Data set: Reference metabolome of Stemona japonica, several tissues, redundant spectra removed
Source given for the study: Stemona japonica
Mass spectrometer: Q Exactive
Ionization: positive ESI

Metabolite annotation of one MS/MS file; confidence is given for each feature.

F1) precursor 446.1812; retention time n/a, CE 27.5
67.0550 = 122 <C5H7+> / 70.0659 = 63 <C4H8N+> / 71.0499 = 103 <C4H7O+> / 95.0497 = 111 <C6H7O+> / 109.0653 = 111 <C7H9O+> / 137.0596 = 55 <C8H9O2+> / 151.0388 = 104 <C8H7O3+> / 155.0700 = 188 <C8H11O3+> /
165.0549 = 142 <C9H9O3+> / 183.0652 = 430 <C9H11O4+> / 188.1073 = 65 <C12H14NO+> / 200.1069 = 64 <C13H14NO+> / 200.1430 = 260 <C14H18N+> / 201.1513 = 126 <C14H19N+•> / 218.1175 = 222 <C13H16NO2+> / 236.1286 = 57 <C13H18NO3+> /
244.1331 = 449 <C15H18NO2+> / 245.1407 = 318 <C15H19NO2+•> / 246.1125 = 864 <C14H16NO3+> / 260.1279 = 490 <C15H18NO3+> / 262.1077 = 215 <C14H16NO4+> / 262.1438 = 259 <C15H20NO3+> / 264.1225 = 151 <C14H18NO4+> / 272.1279 = 200 <C16H18NO3+> /
273.1360 = 57 / 274.1432 = 128 <C16H20NO3+> / 290.1385 = 257 <C16H20NO4+> / 300.1241 = 119 <C17H18NO4+> / 316.1549 = 94 <C18H22NO4+> / 318.1333 = 358 <C17H20NO5+> / 359.1721 = 236 <C20H25NO5+•> / 386.1944 = 65 /
400.1750 = 384 <C22H26NO6+> / 428.1704 = 999 <C23H26NO7+> / 429.1719 = 56 / 446.1787 = 388 <C23H28NO8+ precursor>
Interpretation: Composition C23H28NO8+; not identified further.

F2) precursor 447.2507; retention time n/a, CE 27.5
55.0551 = 103 <C4H7+> / 57.0344 = 106 <C3H5O+> / 67.0550 = 456 <C5H7+> / 69.0706 = 97 <C5H9+> / 79.0549 = 218 <C6H7+> / 81.0706 = 477 <C6H9+> / 83.0860 = 59 <C6H11+> / 91.0547 = 151 <C7H7+> /
93.0705 = 291 <C7H9+> / 95.0861 = 361 <C7H11+> / 105.0703 = 93 <C8H9+> / 107.0860 = 184 <C8H11+> / 109.1015 = 171 <C8H13+> / 113.0001 = 897 <CH6O4P+> / 119.0858 = 81 <C9H11+> / 121.1014 = 132 <C9H13+> /
123.1169 = 54 <C9H15+> / 131.0852 = 66 <C10H11+> / 133.1013 = 65 <C10H13+> / 135.1168 = 102 <C10H15+> / 145.1011 = 55 <C11H13+> / 147.1167 = 64 <C11H15+> / 149.1327 = 63 <C11H17+> / 159.1167 = 40 <C12H15+> /
169.0262 = 299 <C4H10O5P+> / 187.0367 = 106 <C4H12O6P+> / 243.2109 = 82 <C18H27+> / 261.2212 = 155 <C18H29O+> / 317.2473 = 62 <C21H33O2+> / 335.2578 = 999 <C21H35O3+> / 336.2617 = 68
Interpretation: C22H40O7P+; most likely C22H39O7P as [M+H]+. No structure assigned. Class: Glycerophospholipids.
Possible structures for C22H39O7P [M+H]+ (probability): CCC=CCC=CCC=CCCCCCCCC(=O)OCC(O)COP(=O)(O)OC (in silico) (11%); CCC=CCC=CCC=CCCCCCCCC(=O)OC(CO)COP(=O)(O)OC (in silico) (4%); other (85%)

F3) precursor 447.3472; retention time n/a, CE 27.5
57.0708 = 84 <C4H9+> / 71.0864 = 43 <C5H11+> / 81.0706 = 12 <C6H9+> / 85.1018 = 14 <C6H13+> / 95.0133 = 11 <C5H3O2+> / 99.0082 = 101 <C4H3O3+> / 99.0446 = 18 <C5H7O2+> / 113.0238 = 16 <C5H5O3+> /
125.0602 = 14 <C7H9O2+> / 134.9817 = 13 / 135.0807 = 11 <C9H11O+> / 149.0598 = 12 <C9H9O2+> / 153.0550 = 28 <C8H9O3+> / 163.0757 = 20 <C10H11O2+> / 177.0914 = 19 <C11H13O2+> / 181.0496 = 137 <C9H9O4+> /
191.0708 = 18 <C11H11O3+> / 195.0653 = 273 <C10H11O4+> / 209.0809 = 136 <C11H13O4+> / 223.0965 = 150 <C12H15O4+> / 237.1122 = 109 <C13H17O4+> / 251.1280 = 64 <C14H19O4+> / 265.1432 = 44 <C15H21O4+> / 279.1598 = 20 <C16H23O4+> /
293.1758 = 13 <C17H25O4+> / 307.1904 = 13 <C18H27O4+> / 313.2745 = 12 <C19H37O3+> / 321.2049 = 13 / 447.3470 = 999 <C28H47O4+ precursor>
Interpretation: Composition C28H47O4+; not identified further.
Possible structures for C28H46O4 [M+H]+ (probability): CCCCCCCCCCCCCCCCCC1CC(=O)c2c(O)c(C)c(O)c(C)c2O1 (7%); CCCCC=CCCCCCCCCCCCCCCCC1=C(O)C(=O)C(C)=C(O)C1=O (3%); CCCCC=CCCCCCCCCCCCCCCCCC1=C(O)C(=O)C=C(O)C1=O (in silico) (3%); other (87%)

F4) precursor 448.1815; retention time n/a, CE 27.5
69.0343 = 49 <C4H5O+> / 85.0291 = 154 <C4H5O2+> / 97.0290 = 48 <C5H5O2+> / 115.0394 = 93 <C5H7O3+> / 122.0364 = 52 / 127.0391 = 65 <C6H7O3+> / 137.0597 = 999 <C8H9O2+> / 145.0497 = 92 <C6H9O4+>
Interpretation: C19H30NO11+; most likely C19H26O11 as [M+NH4]+. No structure assigned.

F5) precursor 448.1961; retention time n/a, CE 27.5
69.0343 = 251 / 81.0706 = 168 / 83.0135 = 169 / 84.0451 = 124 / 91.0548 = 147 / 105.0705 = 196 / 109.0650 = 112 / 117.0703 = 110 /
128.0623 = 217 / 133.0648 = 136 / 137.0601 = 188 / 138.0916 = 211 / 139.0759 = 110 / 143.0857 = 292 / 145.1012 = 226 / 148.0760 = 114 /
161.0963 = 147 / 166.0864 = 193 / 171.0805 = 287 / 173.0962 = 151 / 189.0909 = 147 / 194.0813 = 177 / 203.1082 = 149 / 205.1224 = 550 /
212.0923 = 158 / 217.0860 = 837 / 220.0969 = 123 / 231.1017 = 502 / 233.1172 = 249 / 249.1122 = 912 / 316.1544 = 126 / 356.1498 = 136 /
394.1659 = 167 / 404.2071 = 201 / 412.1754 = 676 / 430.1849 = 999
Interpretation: Unassigned.

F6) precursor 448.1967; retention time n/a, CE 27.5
55.0186 = 38 <C3H3O+> / 69.0342 = 38 <C4H5O+> / 70.0659 = 256 <C4H8N+> / 83.0133 = 36 <C4H3O2+> / 93.0703 = 41 <C7H9+> / 99.0446 = 78 <C5H7O2+> / 108.0813 = 69 <C7H10N+> / 110.0968 = 107 <C7H12N+> /
120.0810 = 61 <C8H10N+> / 121.0650 = 71 <C8H9O+> / 122.0965 = 56 <C8H12N+> / 123.1047 = 42 / 125.0596 = 34 <C7H9O2+> / 134.0965 = 43 <C9H12N+> / 136.1120 = 60 <C9H14N+> / 146.0964 = 37 <C10H12N+> /
148.0760 = 50 <C9H10NO+> / 150.0910 = 34 <C9H12NO+> / 155.0340 = 97 <C7H7O4+> / 166.0861 = 39 <C9H12NO2+> / 180.1015 = 52 <C10H14NO2+> / 182.1177 = 62 <C10H16NO2+> / 190.1230 = 44 <C12H16NO+> / 208.1332 = 41 <C12H18NO2+> /
218.1174 = 46 <C13H16NO2+> / 220.1337 = 59 <C13H18NO2+> / 236.1279 = 47 <C13H18NO3+> / 246.1127 = 43 <C14H16NO3+> / 246.1491 = 52 <C15H20NO2+> / 274.1436 = 43 <C16H20NO3+> / 292.1542 = 313 <C16H22NO4+> / 294.1700 = 91 <C16H24NO4+> /
320.1492 = 145 <C17H22NO5+> / 374.1616 = 44 / 430.1798 = 40 / 448.1947 = 999 <C23H30NO8+ precursor>
Interpretation: C23H30NO8+; most likely C23H29NO8 as [M+H]+. No structure assigned.

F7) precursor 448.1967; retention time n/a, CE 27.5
67.0551 = 70 <C5H7+> / 68.0502 = 67 <C4H6N+> / 69.0343 = 219 <C4H5O+> / 70.0659 = 268 <C4H8N+> / 91.0548 = 73 <C7H7+> / 93.0704 = 48 <C7H9+> / 95.0497 = 43 <C6H7O+> / 97.0290 = 51 <C5H5O2+> /
99.0446 = 69 <C5H7O2+> / 105.0703 = 58 <C8H9+> / 120.0811 = 75 <C8H10N+> / 121.0651 = 52 <C8H9O+> / 122.0968 = 51 <C8H12N+> / 127.0389 = 42 <C6H7O3+> / 136.0759 = 48 <C8H10NO+> / 138.0915 = 64 <C8H12NO+> /
148.0755 = 59 <C9H10NO+> / 149.0599 = 52 <C9H9O2+> / 150.0914 = 96 <C9H12NO+> / 155.0337 = 59 <C7H7O4+> / 155.0705 = 42 <C8H11O3+> / 160.1120 = 44 <C11H14N+> / 164.0708 = 93 <C9H10NO2+> / 166.0864 = 121 <C9H12NO2+> /
176.0710 = 45 <C10H10NO2+> / 183.0650 = 52 <C9H11O4+> / 184.1124 = 48 <C13H14N+> / 194.0813 = 66 <C10H12NO3+> / 247.0965 = 214 <C14H15O4+> / 249.1123 = 226 <C14H17O4+> / 384.1806 = 54 <C22H26NO5+> / 386.1962 = 175 <C22H28NO5+> /
412.1753 = 127 <C23H26NO6+> / 430.1857 = 866 <C23H28NO7+> / 431.1896 = 60 / 448.1956 = 999 <C23H30NO8+ precursor>
Interpretation: C23H30NO8+; most likely C23H29NO8 as [M+H]+. No structure assigned.

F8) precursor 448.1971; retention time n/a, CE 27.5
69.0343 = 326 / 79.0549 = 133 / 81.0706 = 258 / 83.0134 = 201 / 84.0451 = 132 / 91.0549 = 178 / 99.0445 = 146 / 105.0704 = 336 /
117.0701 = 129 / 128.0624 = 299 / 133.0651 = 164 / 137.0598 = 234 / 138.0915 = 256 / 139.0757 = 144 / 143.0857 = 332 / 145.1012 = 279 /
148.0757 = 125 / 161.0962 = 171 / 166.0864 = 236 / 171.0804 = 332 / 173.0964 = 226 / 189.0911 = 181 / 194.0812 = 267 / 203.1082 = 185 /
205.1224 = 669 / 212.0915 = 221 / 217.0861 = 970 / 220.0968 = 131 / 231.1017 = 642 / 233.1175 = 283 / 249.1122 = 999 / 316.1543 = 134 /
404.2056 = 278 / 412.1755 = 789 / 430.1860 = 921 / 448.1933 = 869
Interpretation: No annotation.
